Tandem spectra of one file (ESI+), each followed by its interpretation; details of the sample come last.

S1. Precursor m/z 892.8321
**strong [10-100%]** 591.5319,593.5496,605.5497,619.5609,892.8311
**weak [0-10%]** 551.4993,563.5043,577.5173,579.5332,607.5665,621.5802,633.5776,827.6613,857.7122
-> [M+NH4]+ of TG 53:1, C56H106O6 (rule-based lipid annotation). Sum composition; the individual chains are not resolved. Elutes at 660 s.

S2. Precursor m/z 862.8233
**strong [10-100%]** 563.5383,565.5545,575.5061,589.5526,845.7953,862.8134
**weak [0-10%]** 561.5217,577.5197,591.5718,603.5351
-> Tentative: TG O-52:2 (C55H104O5, [M+NH4]+). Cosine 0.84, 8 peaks. Elutes at 662 s.

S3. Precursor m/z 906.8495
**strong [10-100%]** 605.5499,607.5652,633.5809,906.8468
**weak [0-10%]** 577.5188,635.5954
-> Level 3: TG 54:1 | C57H108O6 | [M+NH4]+. Elutes at 666 s.

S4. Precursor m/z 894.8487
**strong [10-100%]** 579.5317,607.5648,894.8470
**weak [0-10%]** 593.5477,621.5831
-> triacylglycerol; TG 53:0; C56H108O6; [M+NH4]+. Only the total of carbons and double bonds is known. Elutes at 672 s.

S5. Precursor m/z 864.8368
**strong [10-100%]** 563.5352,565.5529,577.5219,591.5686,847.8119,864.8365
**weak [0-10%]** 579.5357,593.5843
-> Best ion formula, uncertain: C55H110NO5+. Elutes at 674 s.

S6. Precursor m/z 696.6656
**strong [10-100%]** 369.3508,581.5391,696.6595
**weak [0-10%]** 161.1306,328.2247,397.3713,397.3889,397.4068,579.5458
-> cholesteryl ester; CE 20:1; C47H82O2; [M+NH4]+. Double-bond position and branching are not determined. Elutes at 676 s.

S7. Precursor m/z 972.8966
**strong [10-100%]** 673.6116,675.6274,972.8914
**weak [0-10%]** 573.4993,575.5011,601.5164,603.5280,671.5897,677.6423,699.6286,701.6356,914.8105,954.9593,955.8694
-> Level 3: TG 59:3 | C62H114O6 | [M+NH4]+. Sum composition; the individual chains are not resolved. Elutes at 677 s.

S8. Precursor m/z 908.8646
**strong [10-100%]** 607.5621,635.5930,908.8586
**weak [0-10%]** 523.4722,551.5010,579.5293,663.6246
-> Level 3: TG 54:0 | C57H110O6 | [M+NH4]+. Only the total of carbons and double bonds is known. Elutes at 679 s.

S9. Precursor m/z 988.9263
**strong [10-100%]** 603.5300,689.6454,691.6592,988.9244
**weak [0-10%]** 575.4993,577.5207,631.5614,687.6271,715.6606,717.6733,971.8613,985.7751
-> triacylglycerol; TG 60:2; C63H118O6; [M+NH4]+. Sum composition; the individual chains are not resolved. Elutes at 700 s.

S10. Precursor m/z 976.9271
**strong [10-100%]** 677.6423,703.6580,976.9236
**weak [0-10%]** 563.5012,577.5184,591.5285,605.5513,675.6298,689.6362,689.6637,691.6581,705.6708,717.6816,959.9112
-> triacylglycerol; TG 59:1; C62H118O6; [M+NH4]+. Elutes at 705 s.

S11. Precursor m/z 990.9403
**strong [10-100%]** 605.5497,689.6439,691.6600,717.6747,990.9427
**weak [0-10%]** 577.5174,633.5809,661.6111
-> [M+NH4]+ of TG 60:1, C63H120O6 (rule-based lipid annotation). Elutes at 714 s.

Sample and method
Run type: pooled QC
Method: positive mode QTOF
Project: Metabolomics Workbench ST000677 - GNPS - Nonalcoholic steatohepatitis (NASH) changes with S.Q. Leptin administrations
Repository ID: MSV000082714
